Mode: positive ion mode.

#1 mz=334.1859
• ion at 97.0655, 100.0 (C6H9O+)
• ion at 101.0603, 78.7 (C5H9O2+)
• ion at 115.0759, 73.2 (C6H11O2+)
• ion at 125.0602, 66.5 (C7H9O2+)
• ion at 123.0810, 60.5 (C8H11O+)
• ion at 169.0863, 57.5 (C9H13O3+)
• ion at 113.0603, 55.5 (C6H9O2+)
• ion at 109.0653, 51.3 (C7H9O+)
• ion at 111.0809, 42.0 (C7H11O+)
• ion at 153.0913, 41.9 (C9H13O2+)
• ion at 120.0579, 40.2 (C8H8O+•)
• ion at 99.0447, 40.1 (C5H7O2+)
• ion at 213.1127, 39.5 (C11H17O4+)
• ion at 172.0762, 36.8 (C11H10NO+)
Identity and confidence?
Composition C15H28NO7+; not identified further. Estimated probability 0.97. Observed at 9.2 min.

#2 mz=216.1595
• ion at 123.0808, 100.0 (C8H11O+ (C3H11NO2 lost))
• ion at 173.0812, 58.3
• ion at 155.0705, 50.6
• ion at 121.1016, 49.1 (C9H13+ (C2H9NO3 lost))
• ion at 128.9511, 42.6
• ion at 101.0603, 36.6 (C5H9O2+)
• ion at 109.1016, 35.1 (C8H13+)
• ion at 181.0863, 32.5
• ion at 111.0446, 30.1 (C6H7O2+)
• ion at 157.9663, 29.9
• ion at 175.9763, 26.8
• ion at 111.1173, 26.6 (C8H15+)
• ion at 69.0707, 25.1 (C5H9+)
• ion at 146.9617, 21.3
What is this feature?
Ion C11H22NO3+, likely [M+NH4]+ of C11H18O3; structure open. Estimated probability 0.97. Observed at 9.2 min.

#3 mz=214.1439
• ion at 123.0809, 100.0 (C8H11O+ (C3H9NO2 lost))
• ion at 137.0964, 51.8 (C9H13O+ (C2H7NO2 lost))
• ion at 97.0654, 43.4 (C6H9O+)
• ion at 109.1017, 38.5 (C8H13+)
• ion at 95.0862, 36.4 (C7H11+)
• ion at 139.0757, 34.9 (C8H11O2+ (C3H9NO lost))
• ion at 109.0653, 28.6 (C7H9O+)
• ion at 179.1070, 28.5 (C11H15O2+ (H2O + NH3 lost))
• ion at 111.0810, 23.8 (C7H11O+)
• ion at 107.0861, 19.2 (C8H11+)
• ion at 142.1594, 18.4
• ion at 133.1016, 17.2 (C10H13+ (CH7NO3 lost))
• ion at 95.0499, 14.3 (C6H7O+)
• ion at 197.1176, 14.2 (C11H17O3+ (NH3 lost))
Identity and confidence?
Ion C11H20NO3+, likely [M+NH4]+ of C11H16O3; structure open. Estimated probability 1.00. Observed at 9.0 min.
Possible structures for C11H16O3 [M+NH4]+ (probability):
  Loliolide, CC1(C)CC(O)CC2(C)OC(=O)C=C12, p=11%
  none of these, p=89%

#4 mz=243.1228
• ion at 167.0706, 100.0 (C9H11O3+ (C3H8O2 lost))
• ion at 97.0655, 98.1 (C6H9O+)
• ion at 111.0445, 67.9 (C6H7O2+)
• ion at 179.1069, 66.0 (C11H15O2+ (CH2O2 + H2O lost))
• ion at 123.0808, 50.2 (C8H11O+)
• ion at 137.0963, 50.0 (C9H13O+)
• ion at 99.0447, 44.9 (C5H7O2+)
• ion at 113.0602, 40.5 (C6H9O2+)
• ion at 165.0913, 39.8 (C10H13O2+ (C2H6O3 lost))
• ion at 125.0600, 36.2 (C7H9O2+)
• ion at 109.0653, 35.5 (C7H9O+)
• ion at 139.0755, 34.0 (C8H11O2+)
• ion at 95.0862, 33.0 (C7H11+)
• ion at 115.0758, 30.5 (C6H11O2+)
What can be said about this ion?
Ion C12H19O5+, likely [M+H]+ of C12H18O5; structure open. Estimated probability 0.83. Observed at 9.0 min.

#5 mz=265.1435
• ion at 59.0500, 100.0 (C3H7O+)
• ion at 123.0809, 87.1 (C8H11O+)
• ion at 101.0603, 71.2 (C5H9O2+)
• ion at 131.0706, 46.0 (C6H11O3+)
• ion at 121.1016, 38.7 (C9H13+)
• ion at 71.0499, 33.7 (C4H7O+)
• ion at 97.0655, 28.8 (C6H9O+)
• ion at 184.0761, 28.1
• ion at 115.0759, 26.8 (C6H11O2+)
• ion at 111.0809, 22.1 (C7H11O+)
• ion at 99.0447, 19.3 (C5H7O2+)
• ion at 57.0343, 19.0 (C3H5O+)
• ion at 73.0291, 14.5 (C3H5O2+)
• ion at 113.0602, 14.3 (C6H9O2+)
Annotation?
Composition C15H21O4+; not identified further. Estimated probability 1.00. Observed at 8.8 min.

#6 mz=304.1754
• ion at 97.0654, 100.0 (C6H9O+)
• ion at 115.0759, 95.6 (C6H11O2+)
• ion at 123.0809, 77.5 (C8H11O+)
• ion at 88.0222, 53.9
• ion at 111.1173, 40.2 (C8H15+)
• ion at 209.1178, 36.1 (C12H17O3+ (C2H9NO3 lost))
• ion at 251.1282, 35.9 (C14H19O4+ (2 H2O + NH3 lost))
• ion at 113.0602, 35.5 (C6H9O2+)
• ion at 139.0757, 34.9 (C8H11O2+)
• ion at 101.0603, 33.9 (C5H9O2+)
• ion at 99.0447, 33.6 (C5H7O2+)
• ion at 169.0862, 31.8 (C9H13O3+)
• ion at 109.0653, 31.7 (C7H9O+)
• ion at 95.0862, 31.3 (C7H11+)
What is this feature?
Ion C14H26NO6+, likely [M+NH4]+ of C14H22O6; structure open. Estimated probability 0.93. Observed at 9.0 min.

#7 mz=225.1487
• ion at 165.0913, 100.0 (C10H13O2+ (C3H8O lost))
• ion at 179.1070, 41.1 (C11H15O2+ (C2H6O lost))
• ion at 111.0445, 33.0 (C6H7O2+)
• ion at 137.0964, 31.0 (C9H13O+ (C4H8O2 lost))
• ion at 123.0808, 30.0 (C8H11O+)
• ion at 207.1020, 27.4
• ion at 99.0447, 21.3 (C5H7O2+)
• ion at 167.0705, 21.0 (C9H11O3+ (C4H10 lost))
• ion at 97.0654, 18.6 (C6H9O+)
• ion at 172.9898, 18.1
• ion at 161.0964, 16.9 (C11H13O+ (C2H8O2 lost))
• ion at 109.0653, 15.0 (C7H9O+)
• ion at 119.0860, 13.8 (C9H11+)
• ion at 113.0602, 12.9 (C6H9O2+)
Identity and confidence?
Composition C13H21O3+; not identified further. Estimated probability 1.00. Observed at 8.9 min.

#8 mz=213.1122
• ion at 111.0809, 100.0 (C7H11O+)
• ion at 137.0964, 97.4 (C9H13O+ (C2H4O3 lost))
• ion at 153.0912, 82.8 (C9H13O2+ (C2H4O2 lost))
• ion at 107.0860, 74.5 (C8H11+)
• ion at 97.0654, 69.9 (C6H9O+)
• ion at 109.0653, 66.4 (C7H9O+)
• ion at 115.0758, 62.3 (C6H11O2+ (C5H6O2 lost))
• ion at 177.0913, 60.2 (C11H13O2+ (2 H2O lost))
• ion at 95.0497, 55.9 (C6H7O+)
• ion at 95.0862, 53.8 (C7H11+)
• ion at 125.0965, 49.5 (C8H13O+ (C3H4O3 lost))
• ion at 121.1016, 44.4 (C9H13+ (C2H4O4 lost))
• ion at 93.0705, 44.4 (C7H9+)
• ion at 135.0808, 43.1 (C9H11O+ (C2H6O3 lost))
Annotation?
Composition C11H17O4+; not identified further. Estimated probability 1.00. Observed at 8.8 min.

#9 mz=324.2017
• ion at 97.0654, 100.0 (C6H9O+)
• ion at 131.0706, 64.1 (C6H11O3+)
• ion at 95.0862, 61.9 (C7H11+)
• ion at 113.0602, 51.5 (C6H9O2+)
• ion at 123.0808, 47.2 (C8H11O+)
• ion at 101.0603, 45.9 (C5H9O2+)
• ion at 59.0499, 44.0 (C3H7O+)
• ion at 99.0447, 35.4 (C5H7O2+)
• ion at 195.0677, 30.7
• ion at 111.0810, 27.0 (C7H11O+)
• ion at 55.0551, 21.6 (C4H7+)
• ion at 57.0344, 20.9 (C3H5O+)
• ion at 69.0707, 20.8 (C5H9+)
• ion at 137.0966, 19.4 (C9H13O+)
Best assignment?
Ion C14H30NO7+, likely [M+NH4]+ of C14H26O7; structure open. Estimated probability 0.91. Observed at 8.9 min.

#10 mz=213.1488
• ion at 109.0653, 100.0 (C7H9O+)
• ion at 153.0913, 83.4 (C9H13O2+ (C3H8O lost))
• ion at 111.0809, 83.1 (C7H11O+)
• ion at 107.0861, 82.4 (C8H11+)
• ion at 137.0964, 82.2 (C9H13O+ (C3H8O2 lost))
• ion at 95.0498, 75.8 (C6H7O+)
• ion at 97.0654, 72.5 (C6H9O+)
• ion at 177.0914, 67.6
• ion at 93.0706, 50.1 (C7H9+)
• ion at 95.0862, 46.9 (C7H11+)
• ion at 125.0965, 45.2 (C8H13O+ (C4H8O2 lost))
• ion at 149.0964, 40.9 (C10H13O+ (C2H8O2 lost))
• ion at 195.1028, 39.6
• ion at 135.0808, 37.3 (C9H11O+ (C3H10O2 lost))
What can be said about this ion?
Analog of 5-Dodecanolide (CCCCCCCC1CCCC(=O)O1); mass difference +13.9793, +O -H2. Likely C12H20O3, observed as [M+H]+. The formula is firmer than the structure. Observed at 9.0 min.

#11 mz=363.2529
• ion at 89.0604, 100.0
• ion at 149.0237, 72.0 (C8H5O3+)
• ion at 107.0263, 54.7
• ion at 133.0863, 52.6
• ion at 57.0707, 50.8 (C4H9+)
• ion at 109.0234, 34.9
• ion at 63.0004, 31.0
• ion at 151.0524, 30.9
• ion at 97.0655, 28.0 (C6H9O+)
• ion at 153.0490, 19.1
• ion at 123.0810, 18.9 (C8H11O+)
• ion at 115.0759, 17.4 (C6H11O2+)
• ion at 64.9975, 16.3
• ion at 101.0604, 13.0 (C5H9O2+)
Best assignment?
Composition C22H35O4+; not identified further. Estimated probability 0.94. Observed at 9.1 min.

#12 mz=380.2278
• ion at 97.0655, 100.0 (C6H9O+)
• ion at 123.0810, 59.9 (C8H11O+)
• ion at 101.0604, 57.0 (C5H9O2+)
• ion at 99.0447, 55.6 (C5H7O2+)
• ion at 115.0759, 54.6 (C6H11O2+)
• ion at 113.0604, 38.4 (C6H9O2+)
• ion at 95.0862, 33.4 (C7H11+)
• ion at 111.0812, 32.7 (C7H11O+)
• ion at 110.0721, 30.4
• ion at 109.0651, 30.3 (C7H9O+)
• ion at 59.0500, 24.7 (C3H7O+)
• ion at 139.0758, 20.7 (C8H11O2+)
• ion at 83.0500, 20.4 (C5H7O+)
• ion at 89.0603, 19.3 (C4H9O2+)
Which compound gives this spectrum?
Ion C17H34NO8+, likely [M+NH4]+ of C17H30O8; structure open. Estimated probability 0.92. Observed at 8.9 min.

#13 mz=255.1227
• ion at 179.1069, 100.0 (C11H15O2+ (C2H4O3 lost))
• ion at 123.0809, 52.1 (C8H11O+)
• ion at 137.0964, 50.1 (C9H13O+)
• ion at 97.0654, 28.0 (C6H9O+)
• ion at 139.0757, 27.8 (C8H11O2+)
• ion at 121.1016, 22.6 (C9H13+)
• ion at 109.1017, 21.7 (C8H13+)
• ion at 237.1114, 21.0
• ion at 101.0603, 20.4 (C5H9O2+)
• ion at 161.0964, 19.2 (C11H13O+ (C2H6O4 lost))
• ion at 255.1213, 18.6 (C13H19O5+ precursor)
• ion at 219.1381, 17.5
• ion at 95.0862, 16.8 (C7H11+)
• ion at 111.0810, 16.2 (C7H11O+)
Annotation?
Composition C13H19O5+; not identified further. Estimated probability 0.99. Observed at 9.0 min.

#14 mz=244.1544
• ion at 167.0706, 100.0 (C9H11O3+ (C3H11NO lost))
• ion at 167.1070, 76.8 (C10H15O2+ (C2H7NO2 lost))
• ion at 97.0654, 70.4 (C6H9O+)
• ion at 111.0446, 49.1 (C6H7O2+)
• ion at 123.0809, 38.4 (C8H11O+)
• ion at 109.0653, 35.9 (C7H9O+)
• ion at 113.0602, 32.5 (C6H9O2+)
• ion at 137.0965, 29.4 (C9H13O+)
• ion at 99.0447, 29.3 (C5H7O2+)
• ion at 179.1070, 28.5 (C11H15O2+ (CH7NO2 lost))
• ion at 115.0759, 27.9 (C6H11O2+)
• ion at 95.0862, 27.6 (C7H11+)
• ion at 121.1016, 25.4 (C9H13+)
• ion at 185.0815, 24.8 (C9H13O4+ (C3H9N lost))
What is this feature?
Tentative composition C12H22NO4+. Estimated probability 0.81. Observed at 9.1 min.

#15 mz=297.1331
• ion at 209.1176, 100.0 (C12H17O3+ (C3H4O3 lost))
• ion at 111.0446, 96.1 (C6H7O2+)
• ion at 88.0222, 69.0
• ion at 123.0809, 43.8 (C8H11O+)
• ion at 261.1127, 34.3 (C15H17O4+ (2 H2O lost))
• ion at 97.0654, 32.9 (C6H9O+)
• ion at 297.1321, 29.8 (C15H21O6+ precursor)
• ion at 151.0756, 29.2 (C9H11O2+)
• ion at 109.0653, 28.9 (C7H9O+)
• ion at 251.1281, 25.9 (C14H19O4+ (CH2O2 lost))
• ion at 90.0181, 25.7
• ion at 191.1070, 25.1 (C12H15O2+)
• ion at 139.0758, 24.1 (C8H11O2+)
• ion at 113.0602, 21.1 (C6H9O2+)
Identity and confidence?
Ion C15H21O6+, likely [M+H]+ of C15H20O6; structure open. Estimated probability 0.93. Observed at 9.2 min.

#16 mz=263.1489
• ion at 97.0654, 100.0 (C6H9O+)
• ion at 227.1282, 42.4 (C12H19O4+ (2 H2O lost))
• ion at 111.0810, 42.0 (C7H11O+)
• ion at 101.0603, 38.1 (C5H9O2+)
• ion at 137.0602, 37.0 (C8H9O2+)
• ion at 113.0602, 33.9 (C6H9O2+)
• ion at 115.0757, 33.3 (C6H11O2+)
• ion at 109.0653, 33.1 (C7H9O+)
• ion at 95.0862, 32.2 (C7H11+)
• ion at 71.0499, 31.8 (C4H7O+)
• ion at 59.0500, 30.3 (C3H7O+)
• ion at 125.0965, 29.3 (C8H13O+)
• ion at 205.0844, 26.6
• ion at 123.0810, 25.8 (C8H11O+)
What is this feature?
Tentative composition C12H23O6+. Estimated probability 0.78. Observed at 9.2 min.

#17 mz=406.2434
• ion at 169.0862, 100.0 (C9H13O3+)
• ion at 109.0653, 30.0 (C7H9O+)
• ion at 123.0808, 12.2 (C8H11O+)
• ion at 101.0603, 10.5 (C5H9O2+)
• ion at 97.0655, 8.7 (C6H9O+)
• ion at 170.0894, 5.9
• ion at 127.0756, 5.8 (C7H11O2+)
• ion at 111.0446, 5.0 (C6H7O2+)
• ion at 121.1016, 5.0 (C9H13+)
• ion at 115.0759, 4.5 (C6H11O2+)
• ion at 89.0602, 4.4 (C4H9O2+)
• ion at 141.0911, 4.0 (C8H13O2+)
• ion at 139.1121, 3.4
• ion at 95.0860, 2.9
Which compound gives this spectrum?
Ion C19H36NO8+, likely [M+NH4]+ of C19H32O8; structure open. Estimated probability 0.97. Observed at 8.9 min.

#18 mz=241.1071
• ion at 139.0758, 100.0 (C8H11O2+)
• ion at 123.0809, 96.3 (C8H11O+)
• ion at 113.0603, 88.6 (C6H9O2+)
• ion at 181.0864, 77.7 (C10H13O3+ (C2H4O2 lost))
• ion at 153.0914, 69.1 (C9H13O2+ (C3H4O3 lost))
• ion at 121.1017, 65.2 (C9H13+)
• ion at 195.1021, 60.4 (C11H15O3+ (CH2O2 lost))
• ion at 111.0810, 60.0 (C7H11O+)
• ion at 163.0757, 59.2 (C10H11O2+ (C2H6O3 lost))
• ion at 107.0861, 57.0 (C8H11+)
• ion at 88.0223, 54.5
• ion at 97.0655, 49.8 (C6H9O+)
• ion at 177.0915, 48.2 (C11H13O2+ (CH2O2 + H2O lost))
• ion at 205.1228, 45.3
Annotation?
Composition C12H17O5+; not identified further. Estimated probability 1.00. Observed at 9.0 min.

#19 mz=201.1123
• ion at 97.0654, 100.0 (C6H9O+)
• ion at 95.0862, 75.8 (C7H11+)
• ion at 155.1069, 63.1 (C9H15O2+ (CH2O2 lost))
• ion at 123.0809, 60.3 (C8H11O+ (C2H6O3 lost))
• ion at 109.1017, 45.8 (C8H13+ (C2H4O4 lost))
• ion at 137.0964, 34.8 (C9H13O+ (CH2O2 + H2O lost))
• ion at 115.0759, 30.3 (C6H11O2+ (C4H6O2 lost))
• ion at 177.9567, 24.6
• ion at 155.9750, 23.9
• ion at 123.1173, 20.6 (C9H15+ (CH2O4 lost))
• ion at 165.0914, 19.8 (C10H13O2+ (2 H2O lost))
• ion at 165.1277, 19.1
• ion at 107.0861, 18.3 (C8H11+ (C2H6O4 lost))
• ion at 82.0532, 16.4
Identity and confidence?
Composition C10H17O4+; not identified further. Estimated probability 1.00. Observed at 9.1 min.

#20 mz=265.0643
• ion at 59.0500, 100.0 (C3H7O+)
• ion at 123.0809, 86.3 (C8H11O+)
• ion at 101.0603, 69.7 (C5H9O2+)
• ion at 131.0706, 50.5
• ion at 184.0763, 49.3 (C12H10NO+ (H3NO2S lost))
• ion at 265.0644, 47.3 (C12H13N2O3S+ precursor)
• ion at 121.1017, 40.5 (C9H13+)
• ion at 71.0499, 26.3 (C4H7O+)
• ion at 212.0822, 24.1
• ion at 97.0654, 19.9 (C6H9O+)
• ion at 248.0379, 19.4 (C12H10NO3S+ (NH3 lost))
• ion at 99.0447, 16.2 (C5H7O2+)
• ion at 115.0758, 15.3
• ion at 57.0344, 14.5 (C3H5O+)
What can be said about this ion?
Ion C12H13N2O3S+; neutral C12H12N2O3S, RDBE 8; structure open. Observed at 8.9 min.

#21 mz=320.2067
• ion at 113.0602, 100.0 (C6H9O2+)
• ion at 97.0655, 23.9 (C6H9O+)
• ion at 101.0603, 20.8 (C5H9O2+)
• ion at 123.0809, 19.2 (C8H11O+)
• ion at 139.0757, 16.3 (C8H11O2+)
• ion at 115.0758, 16.1 (C6H11O2+)
• ion at 99.0811, 13.2 (C6H11O+)
• ion at 111.0810, 13.1 (C7H11O+)
• ion at 127.0757, 12.8 (C7H11O2+)
• ion at 95.0862, 9.4 (C7H11+)
• ion at 109.0655, 8.6 (C7H9O+)
• ion at 59.0500, 8.5 (C3H7O+)
• ion at 107.0862, 8.4 (C8H11+)
• ion at 99.0448, 8.4 (C5H7O2+)
Annotation?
Ion C15H30NO6+, likely [M+NH4]+ of C15H26O6; structure open. Estimated probability 0.96. Observed at 9.1 min.
Possible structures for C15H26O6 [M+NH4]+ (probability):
  CC1(C)OCC(C2OC(C)(C)OC2C2COC(C)(C)O2)O1, p=21%
  none of these, p=79%

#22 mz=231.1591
• ion at 123.0809, 100.0 (C8H11O+)
• ion at 121.1016, 43.6 (C9H13+)
• ion at 97.0654, 39.9 (C6H9O+)
• ion at 101.0603, 39.7 (C5H9O2+)
• ion at 137.0963, 36.1 (C9H13O+ (C3H10O3 lost))
• ion at 115.0758, 33.7 (C6H11O2+)
• ion at 111.0809, 31.7 (C7H11O+)
• ion at 197.1176, 29.9 (C11H17O3+ (CH6O lost))
• ion at 139.0756, 23.5
• ion at 169.0862, 22.7 (C9H13O3+ (C3H10O lost))
• ion at 125.0965, 21.5 (C8H13O+)
• ion at 167.1070, 20.2 (C10H15O2+ (C2H8O2 lost))
• ion at 95.0862, 19.3 (C7H11+)
• ion at 109.0653, 17.9 (C7H9O+)
Which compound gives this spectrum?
Ion C12H23O4+, likely [M+H]+ of C12H22O4; structure open. Estimated probability 0.95. Observed at 9.0 min.

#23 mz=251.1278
• ion at 59.0500, 100.0 (C3H7O+)
• ion at 167.1070, 22.5 (C10H15O2+ (C4H4O2 lost))
• ion at 237.0454, 16.7
• ion at 251.1258, 13.6
• ion at 117.0915, 12.5 (C6H13O2+)
• ion at 57.0344, 8.4 (C3H5O+)
• ion at 161.9976, 6.9
• ion at 236.0619, 6.6
• ion at 209.1177, 5.2 (C12H17O3+ (C2H2O lost))
• ion at 171.1044, 5.1
• ion at 242.0681, 4.5
• ion at 111.0446, 3.8
• ion at 153.0549, 3.5
• ion at 123.0807, 3.2
What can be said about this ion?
Formula only (level 4): ion C14H19O4+; adduct uncertain. Observed at 9.1 min.

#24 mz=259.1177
• ion at 167.0706, 100.0 (C9H11O3+ (C3H8O3 lost))
• ion at 185.0813, 84.1 (C9H13O4+ (C3H6O2 lost))
• ion at 179.1070, 47.6 (C11H15O2+ (CH4O4 lost))
• ion at 207.1020, 42.3
• ion at 139.0757, 41.9 (C8H11O2+)
• ion at 225.1125, 39.2
• ion at 97.0654, 37.0 (C6H9O+)
• ion at 123.0809, 27.9 (C8H11O+)
• ion at 99.0447, 26.9 (C5H7O2+)
• ion at 137.0965, 23.2 (C9H13O+)
• ion at 121.1016, 19.1 (C9H13+)
• ion at 153.0913, 18.3 (C9H13O2+)
• ion at 165.0914, 17.7 (C10H13O2+ (C2H6O4 lost))
• ion at 113.0602, 17.6 (C6H9O2+)
What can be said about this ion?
Ion C12H19O6+, likely [M+H]+ of C12H18O6; structure open. Estimated probability 0.71. Observed at 9.2 min.

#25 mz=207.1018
• ion at 59.0500, 100.0 (C3H7O+)
• ion at 73.0656, 75.6 (C4H9O+)
• ion at 101.0603, 44.2 (C5H9O2+)
• ion at 207.1010, 40.3 (C12H15O3+ precursor)
• ion at 99.0811, 39.0 (C6H11O+)
• ion at 163.0327, 35.3
• ion at 161.0964, 27.7 (C11H13O+ (CH2O2 lost))
• ion at 165.0913, 26.6 (C10H13O2+ (C2H2O lost))
• ion at 123.0809, 25.7 (C8H11O+ (C4H4O2 lost))
• ion at 161.9613, 25.2
• ion at 99.0448, 23.1 (C5H7O2+)
• ion at 97.0655, 19.8 (C6H9O+)
• ion at 95.0862, 19.0 (C7H11+)
• ion at 189.0913, 16.2 (C12H13O2+ (H2O lost))
Which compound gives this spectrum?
Composition C12H15O3+; not identified further. Estimated probability 0.99. Observed at 8.8 min.

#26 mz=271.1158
• ion at 123.0809, 100.0 (C8H11O+)
• ion at 97.0655, 96.8 (C6H9O+)
• ion at 111.0810, 71.8 (C7H11O+)
• ion at 99.0448, 58.8 (C5H7O2+)
• ion at 193.1228, 56.8
• ion at 95.0499, 54.3 (C6H7O+)
• ion at 101.0604, 52.9 (C5H9O2+)
• ion at 179.1071, 49.1 (C11H15O2+ (H5NaO4 lost))
• ion at 153.0913, 47.7 (C9H13O2+)
• ion at 139.0758, 45.0 (C8H11O2+)
• ion at 107.0861, 42.5 (C8H11+)
• ion at 195.1020, 42.0 (C11H15O3+ (H5NaO3 lost))
• ion at 113.0602, 41.1 (C6H9O2+)
• ion at 115.0759, 39.9 (C6H11O2+)
Which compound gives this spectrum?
Composition C11H20NaO6+; not identified further. Another ion of the same compound would help confirm this. Estimated probability 0.91. Observed at 9.0 min.

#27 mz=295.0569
• ion at 88.0222, 100.0 (C3H6NS+)
• ion at 174.0553, 18.1 (C10H8NO2+)
• ion at 59.0500, 11.4 (C3H7O+)
• ion at 278.1075, 10.8
• ion at 186.0918, 9.1 (C12H12NO+)
• ion at 171.1044, 6.3
• ion at 99.0447, 5.6 (C5H7O2+)
• ion at 123.0809, 4.7 (C8H11O+)
• ion at 237.1104, 4.2
• ion at 146.0603, 3.9
• ion at 157.0498, 3.1
• ion at 97.0656, 3.1
• ion at 117.0914, 2.9
• ion at 101.0602, 2.9
Annotation?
Ion C13H15N2O2S2+, likely [M+H]+ of C13H14N2O2S2; structure open. Estimated probability 0.92. Observed at 8.8 min.

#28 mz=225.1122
• ion at 165.0914, 100.0 (C10H13O2+ (C2H4O2 lost))
• ion at 225.1120, 70.2 (C12H17O4+ precursor)
• ion at 179.1070, 41.4 (C11H15O2+ (CH2O2 lost))
• ion at 111.0446, 36.5 (C6H7O2+)
• ion at 123.0809, 31.0 (C8H11O+)
• ion at 207.1019, 28.1 (C12H15O3+ (H2O lost))
• ion at 137.0964, 28.0 (C9H13O+ (C3H4O3 lost))
• ion at 99.0446, 22.4 (C5H7O2+)
• ion at 167.0706, 20.4 (C9H11O3+ (C3H6O lost))
• ion at 172.9899, 18.6
• ion at 97.0654, 17.9 (C6H9O+)
• ion at 147.0808, 15.1 (C10H11O+ (C2H6O3 lost))
• ion at 119.0861, 14.8 (C9H11+)
• ion at 161.0965, 14.3 (C11H13O+ (CH2O2 + H2O lost))
What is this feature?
Composition C12H17O4+; not identified further. Estimated probability 1.00. Observed at 8.9 min.

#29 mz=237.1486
• ion at 179.1069, 100.0 (C11H15O2+ (C3H6O lost))
• ion at 137.0964, 68.0 (C9H13O+)
• ion at 237.1469, 24.2
• ion at 123.0809, 22.6 (C8H11O+)
• ion at 161.0123, 22.2
• ion at 159.1172, 18.5 (C12H15+ (C2H6O3 lost))
• ion at 177.0915, 18.0 (C11H13O2+ (C3H8O lost))
• ion at 107.0860, 15.3 (C8H11+)
• ion at 177.1277, 14.8 (C12H17O+ (C2H4O2 lost))
• ion at 101.0604, 14.6 (C5H9O2+)
• ion at 191.1070, 14.2 (C12H15O2+ (C2H6O lost))
• ion at 97.0654, 13.6 (C6H9O+)
• ion at 95.0861, 13.6 (C7H11+)
• ion at 119.0860, 13.2 (C9H11+)
Annotation?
Composition C14H21O3+; not identified further. Estimated probability 1.00. Observed at 9.0 min.

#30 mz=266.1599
• ion at 123.0809, 100.0 (C8H11O+)
• ion at 101.0603, 69.6 (C5H9O2+)
• ion at 59.0500, 49.0 (C3H7O+)
• ion at 121.1016, 42.2 (C9H13+)
• ion at 184.0762, 26.5
• ion at 71.0499, 14.0 (C4H7O+)
• ion at 250.0769, 13.4
• ion at 131.0708, 12.3 (C6H11O3+)
• ion at 99.0448, 12.3 (C5H7O2+)
• ion at 57.0344, 11.3 (C3H5O+)
• ion at 97.0657, 9.3 (C6H9O+)
• ion at 185.0798, 9.0
• ion at 252.0566, 8.6
• ion at 212.0828, 5.7
Identity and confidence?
Composition C11H24NO6+; not identified further. Estimated probability 0.99. Observed at 9.1 min.

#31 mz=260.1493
• ion at 167.0706, 100.0 (C9H11O3+ (C3H11NO2 lost))
• ion at 185.0812, 58.3 (C9H13O4+ (C3H9NO lost))
• ion at 179.1070, 43.7 (C11H15O2+ (CH7NO3 lost))
• ion at 207.1021, 33.0 (C12H15O3+ (2 H2O + NH3 lost))
• ion at 97.0655, 27.0 (C6H9O+)
• ion at 225.1126, 23.5 (C12H17O4+ (H2O + NH3 lost))
• ion at 99.0446, 22.0 (C5H7O2+)
• ion at 137.0964, 19.9 (C9H13O+)
• ion at 123.0809, 16.6 (C8H11O+)
• ion at 165.0914, 13.3 (C10H13O2+ (C2H9NO3 lost))
• ion at 139.0757, 12.3 (C8H11O2+)
• ion at 101.0602, 11.8 (C5H9O2+)
• ion at 109.1017, 11.4 (C8H13+)
• ion at 95.0863, 10.8 (C7H11+)
Identity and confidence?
Composition C12H22NO5+; not identified further. Estimated probability 1.00. Observed at 9.2 min.

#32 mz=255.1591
• ion at 179.1070, 100.0 (C11H15O2+ (C3H8O2 lost))
• ion at 137.0964, 60.4 (C9H13O+)
• ion at 123.0809, 53.8 (C8H11O+)
• ion at 97.0654, 28.6 (C6H9O+)
• ion at 121.1017, 26.3 (C9H13+)
• ion at 101.0603, 25.8 (C5H9O2+)
• ion at 139.0756, 25.7 (C8H11O2+)
• ion at 109.1018, 24.6 (C8H13+)
• ion at 161.0964, 19.7 (C11H13O+ (C3H10O3 lost))
• ion at 95.0862, 19.3 (C7H11+)
• ion at 159.1171, 17.5 (C12H15+ (C2H8O4 lost))
• ion at 111.0809, 17.3 (C7H11O+)
• ion at 237.1111, 17.2
• ion at 177.1278, 17.0 (C12H17O+ (C2H6O3 lost))
What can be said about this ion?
Composition C14H23O4+; not identified further. Estimated probability 1.00. Observed at 9.0 min.

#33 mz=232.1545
• ion at 123.0809, 100.0 (C8H11O+)
• ion at 197.1176, 45.1 (C11H17O3+ (H2O + NH3 lost))
• ion at 169.0862, 39.3 (C9H13O3+ (C2H9NO lost))
• ion at 97.0655, 39.2 (C6H9O+)
• ion at 115.0758, 37.9 (C6H11O2+)
• ion at 121.1016, 36.3 (C9H13+)
• ion at 137.0964, 34.7 (C9H13O+ (C2H9NO3 lost))
• ion at 139.0757, 33.2 (C8H11O2+ (C3H11NO2 lost))
• ion at 101.0603, 30.5 (C5H9O2+)
• ion at 129.0914, 26.7 (C7H13O2+)
• ion at 111.0810, 25.7 (C7H11O+)
• ion at 95.0862, 24.5 (C7H11+)
• ion at 125.0964, 21.3 (C8H13O+)
• ion at 155.1069, 21.3 (C9H15O2+ (C2H7NO2 lost))
Best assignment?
Composition C11H22NO4+; not identified further. Estimated probability 0.99. Observed at 8.9 min.

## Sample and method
Source given for the study: environmental samples
Method: amino acid targeted analysis
Material: fracking fluid
Title: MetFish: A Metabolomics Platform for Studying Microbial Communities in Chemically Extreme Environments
